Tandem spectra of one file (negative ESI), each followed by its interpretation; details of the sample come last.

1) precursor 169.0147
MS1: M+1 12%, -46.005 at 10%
strong (>30%): 125.025 [C6H5O3- (loss of CO2)] 169.015 [precursor]
weak (<5%): 112.927 96.961
Call: Ion formula C7H5O5-; adduct and structure open. (p = 1.00). Eluted at 0.1 min. Energy setting: 30.

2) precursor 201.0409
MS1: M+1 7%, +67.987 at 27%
strong (>30%): 201.041 [precursor] 111.010 [C5H3O3- (loss of C3H6O3)]
medium (5-30%): 59.014 [C2H3O2-] 55.037 155.818 50.918
Call: Ion formula C8H9O6-; adduct and structure open. (p = 0.98). Eluted at 0.2 min. Energy setting: 30.
Ranked candidates for C8H10O6 [M-H]-: [5-(2-hydroxyethyl)-2-oxo-1,3-dioxol-4-yl]methyl acetate, CC(=O)OCc1oc(=O)oc1CCO: 0.28; 2-(1,2-dihydroxypropyl)-1,3-dioxepine-4,7-dione, CC(O)C(O)C1OC(=O)C=CC(=O)O1: 0.12; 2-[2-(2-ethoxy-2-oxoethyl)-3-oxooxiran-2-yl]acetic acid, CCOC(=O)CC1(CC(=O)O)OC1=O: 0.10; not listed: 0.50

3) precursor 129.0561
strong (>30%): 129.056 [precursor] 59.014 [C2H3O2- (loss of C4H6O)] 85.030 [C4H5O2- (loss of C2H4O)]
Call: Ion formula C6H9O3-; adduct and structure open. (p = 1.00). Eluted at 0.2 min. Energy setting: 30.

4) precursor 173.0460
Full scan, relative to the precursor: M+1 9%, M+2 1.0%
strong (>30%): 173.046 [precursor] 129.056 [C6H9O3- (loss of CO2)] 154.948 111.046 [C6H7O2- (loss of CH2O3)] 85.030 [C4H5O2- (loss of C3H4O3)] 129.020 [C5H5O4- (loss of C2H4O)]
medium (5-30%): 85.066 [C5H9O- (loss of C2O4)] 101.025 [C4H5O3- (loss of C3H4O2)] 145.051 [C6H9O4- (loss of CO)] 59.014 [C2H3O2-]
Call: Ion C7H9O5-, likely [M-H]- of C7H10O5; structure open. (p = 0.99). Eluted at 0.2 min. Energy setting: 30.
Ranked candidates for C7H10O5 [M-H]-: 2-Oxoheptanedioic acid, O=C(O)CCCCC(=O)C(=O)O: 0.30; C=C(C(=O)O)C(O)CCC(=O)O (in silico): 0.05; 2-(2-oxoethyl)pentanedioic acid, O=CCC(CCC(=O)O)C(=O)O: 0.04; O=C(O)CCC1OC(=O)CC1O (in silico): 0.03; not listed: 0.58

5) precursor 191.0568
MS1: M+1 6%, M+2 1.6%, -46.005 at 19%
strong (>30%): 173.046 [C7H9O5- (loss of H2O)] 129.020 [C5H5O4- (loss of C2H6O2)] 191.057 [precursor] 129.056 [C6H9O3- (loss of CH2O3)] 101.025 [C4H5O3- (loss of C3H6O3)]
medium (5-30%): 85.030 [C4H5O2-] 147.031 [C5H7O5- (loss of C2H4O)] 89.025 [C3H5O3-] 103.040 [C4H7O3- (loss of C3H4O3)] 111.046 [C6H7O2- (loss of CH4O4)]
Call: Ion formula C7H11O6-; adduct and structure open. (p = 1.00). Eluted at 0.2 min. Energy setting: 30.

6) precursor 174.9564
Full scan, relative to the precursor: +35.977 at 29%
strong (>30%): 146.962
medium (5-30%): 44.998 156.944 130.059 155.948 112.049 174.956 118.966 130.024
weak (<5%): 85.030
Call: Not annotated. Eluted at 0.3 min. Energy setting: 30.

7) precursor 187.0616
strong (>30%): 125.062 [C7H9O2- (loss of CH2O3)] 159.066 [C7H11O4- (loss of CO)] 125.098 52.049
Call: Ion formula C8H11O5-; adduct and structure open. (p = 0.96). Eluted at 0.1 min. Energy setting: 30.
Ranked candidates for C8H12O5 [M-H]-: 5-hydroxycyclohexane-1,3-dicarboxylic acid, O=C(O)C1CC(O)CC(C(=O)O)C1: 0.15; 2-hydroxycyclohexane-1,1-dicarboxylic acid, O=C(O)C1(C(=O)O)CCCCC1O: 0.03; not listed: 0.82

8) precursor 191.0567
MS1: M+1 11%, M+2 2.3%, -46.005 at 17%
strong (>30%): 173.046 [C7H9O5- (loss of H2O)] 129.020 [C5H5O4- (loss of C2H6O2)] 191.057 [precursor] 101.025 [C4H5O3- (loss of C3H6O3)]
medium (5-30%): 129.056 [C6H9O3- (loss of CH2O3)] 85.030 [C4H5O2-] 89.025 [C3H5O3-]
Call: Ion formula C7H11O6-; adduct and structure open. (p = 1.00). Eluted at 0.2 min. Energy setting: 30.

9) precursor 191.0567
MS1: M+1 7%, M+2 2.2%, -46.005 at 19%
strong (>30%): 173.046 [C7H9O5- (loss of H2O)] 129.020 [C5H5O4- (loss of C2H6O2)] 191.057 [precursor] 129.056 [C6H9O3- (loss of CH2O3)] 101.025 [C4H5O3- (loss of C3H6O3)]
medium (5-30%): 147.030 [C5H7O5- (loss of C2H4O)] 85.030 [C4H5O2-] 145.051 [C6H9O4- (loss of CH2O2)] 89.025 [C3H5O3-] 103.041 [C4H7O3- (loss of C3H4O3)]
Call: Ion formula C7H11O6-; adduct and structure open. (p = 1.00). Eluted at 0.3 min. Energy setting: 30.

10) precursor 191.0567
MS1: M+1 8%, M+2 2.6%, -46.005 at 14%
strong (>30%): 173.046 [C7H9O5- (loss of H2O)] 129.020 [C5H5O4- (loss of C2H6O2)] 191.057 [precursor] 101.025 [C4H5O3- (loss of C3H6O3)]
medium (5-30%): 85.030 [C4H5O2-] 129.056 [C6H9O3- (loss of CH2O3)] 147.030 [C5H7O5- (loss of C2H4O)] 103.041 [C4H7O3- (loss of C3H4O3)]
Call: Ion formula C7H11O6-; adduct and structure open. (p = 1.00). Eluted at 0.1 min. Energy setting: 30.

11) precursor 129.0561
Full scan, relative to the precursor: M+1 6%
strong (>30%): 129.056 [precursor] 59.014 [C2H3O2- (loss of C4H6O)] 57.035 [C3H5O- (loss of C3H4O2)] 85.030 [C4H5O2- (loss of C2H4O)]
Call: Ion formula C6H9O3-; adduct and structure open. (p = 1.00). Eluted at 0.1 min. Energy setting: 30.

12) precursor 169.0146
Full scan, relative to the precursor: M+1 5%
strong (>30%): 125.025 [C6H5O3- (loss of CO2)] 169.014 [precursor]
medium (5-30%): 60.036 113.918 74.026
Call: Ion C7H5O5-, likely [M-H]- of C7H6O5; structure open. (p = 0.92). Eluted at 0.0 min. Energy setting: 30.
Ranked candidates for C7H6O5 [M-H]-: Phloroglucinol carboxylic acid, O=C(O)c1c(O)cc(O)cc1O: 0.35; Gallic acid, O=C(O)c1cc(O)c(O)c(O)c1: 0.10; 2-methyl-4,6-dioxopyran-3-carboxylic acid, CC1=C(C(=O)O)C(=O)CC(=O)O1: 0.03; not listed: 0.52

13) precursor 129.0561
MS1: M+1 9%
strong (>30%): 59.014 [C2H3O2- (loss of C4H6O)] 129.057 [precursor] 85.066 [C5H9O- (loss of CO2)] 85.030 [C4H5O2- (loss of C2H4O)] 57.035 [C3H5O- (loss of C3H4O2)]
Call: Ion formula C6H9O3-; adduct and structure open. (p = 1.00). Eluted at 0.0 min. Energy setting: 30.

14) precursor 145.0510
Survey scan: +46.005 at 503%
strong (>30%): 145.051 [precursor] 127.040 [C6H7O3- (loss of H2O)] 57.035 [C3H5O- (loss of C3H4O3)] 40.057
Call: Ion formula C6H9O4-; adduct and structure open. (p = 0.99). Eluted at 0.1 min. Energy setting: 30.

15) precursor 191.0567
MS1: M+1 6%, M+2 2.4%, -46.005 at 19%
strong (>30%): 129.020 [C5H5O4- (loss of C2H6O2)] 173.046 [C7H9O5- (loss of H2O)] 191.057 [precursor] 101.025 [C4H5O3- (loss of C3H6O3)] 129.056 [C6H9O3- (loss of CH2O3)]
medium (5-30%): 85.030 [C4H5O2-] 111.045 [C6H7O2- (loss of CH4O4)]
Call: Ion formula C7H11O6-; adduct and structure open. (p = 1.00). Eluted at 0.0 min. Energy setting: 30.

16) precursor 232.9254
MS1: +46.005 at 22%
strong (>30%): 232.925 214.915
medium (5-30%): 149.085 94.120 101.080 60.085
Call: Unassigned. Eluted at 0.2 min. Energy setting: 30.

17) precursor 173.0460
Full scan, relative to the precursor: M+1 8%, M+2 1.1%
strong (>30%): 129.056 [C6H9O3- (loss of CO2)] 173.046 [precursor] 154.948 111.046 [C6H7O2- (loss of CH2O3)] 85.030 [C4H5O2- (loss of C3H4O3)] 129.020 [C5H5O4- (loss of C2H4O)]
medium (5-30%): 85.066 [C5H9O- (loss of C2O4)] 101.025 [C4H5O3- (loss of C3H4O2)] 145.051 [C6H9O4- (loss of CO)] 59.014 [C2H3O2-]
Call: Ion C7H9O5-, likely [M-H]- of C7H10O5; structure open. (p = 0.99). Eluted at 0.0 min. Energy setting: 30.
Ranked candidates for C7H10O5 [M-H]-: 2-Oxoheptanedioic acid, O=C(O)CCCCC(=O)C(=O)O: 0.30; C=C(C(=O)O)C(O)CCC(=O)O (in silico): 0.05; 2-(2-oxoethyl)pentanedioic acid, O=CCC(CCC(=O)O)C(=O)O: 0.04; O=C(O)CCC1OC(=O)CC1O (in silico): 0.03; not listed: 0.58

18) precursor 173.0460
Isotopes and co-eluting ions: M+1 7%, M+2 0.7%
strong (>30%): 173.046 [precursor] 129.056 [C6H9O3- (loss of CO2)] 154.948 111.046 [C6H7O2- (loss of CH2O3)] 85.030 [C4H5O2- (loss of C3H4O3)] 129.020 [C5H5O4- (loss of C2H4O)]
medium (5-30%): 101.025 [C4H5O3- (loss of C3H4O2)] 85.066 [C5H9O- (loss of C2O4)] 145.051 [C6H9O4- (loss of CO)] 59.014 [C2H3O2-]
Call: Ion C7H9O5-, likely [M-H]- of C7H10O5; structure open. (p = 0.99). Eluted at 0.1 min. Energy setting: 30.
Ranked candidates for C7H10O5 [M-H]-: 2-Oxoheptanedioic acid, O=C(O)CCCCC(=O)C(=O)O: 0.30; C=C(C(=O)O)C(O)CCC(=O)O (in silico): 0.05; 2-(2-oxoethyl)pentanedioic acid, O=CCC(CCC(=O)O)C(=O)O: 0.04; O=C(O)CCC1OC(=O)CC1O (in silico): 0.03; not listed: 0.58

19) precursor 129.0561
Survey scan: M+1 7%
strong (>30%): 59.014 [C2H3O2- (loss of C4H6O)] 129.057 [precursor] 85.066 [C5H9O- (loss of CO2)] 57.035 [C3H5O- (loss of C3H4O2)] 85.030 [C4H5O2- (loss of C2H4O)]
Call: Ion formula C6H9O3-; adduct and structure open. (p = 1.00). Eluted at 0.3 min. Energy setting: 30.

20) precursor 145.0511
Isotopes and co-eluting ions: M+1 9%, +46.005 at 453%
strong (>30%): 57.035 [C3H5O- (loss of C3H4O3)] 145.051 [precursor] 101.061 [C5H9O2- (loss of CO2)] 61.983 105.848
Call: Ion formula C6H9O4-; adduct and structure open. (p = 0.99). Eluted at 0.3 min. Energy setting: 30.

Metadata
Organism: Chryseobacterium timonianum
Mass spectrometer: Thermo Orbitrap Exploris 120
Study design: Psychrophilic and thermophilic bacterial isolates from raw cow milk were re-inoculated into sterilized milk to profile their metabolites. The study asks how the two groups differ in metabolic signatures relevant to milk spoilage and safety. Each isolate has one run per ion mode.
Run details: group: psychrophile; treatment: psychrophilic isolate inoculated, 6.5 C for 10 days; strain: isolate C5; material: sterilized milk culture; method: negative ion mode
Data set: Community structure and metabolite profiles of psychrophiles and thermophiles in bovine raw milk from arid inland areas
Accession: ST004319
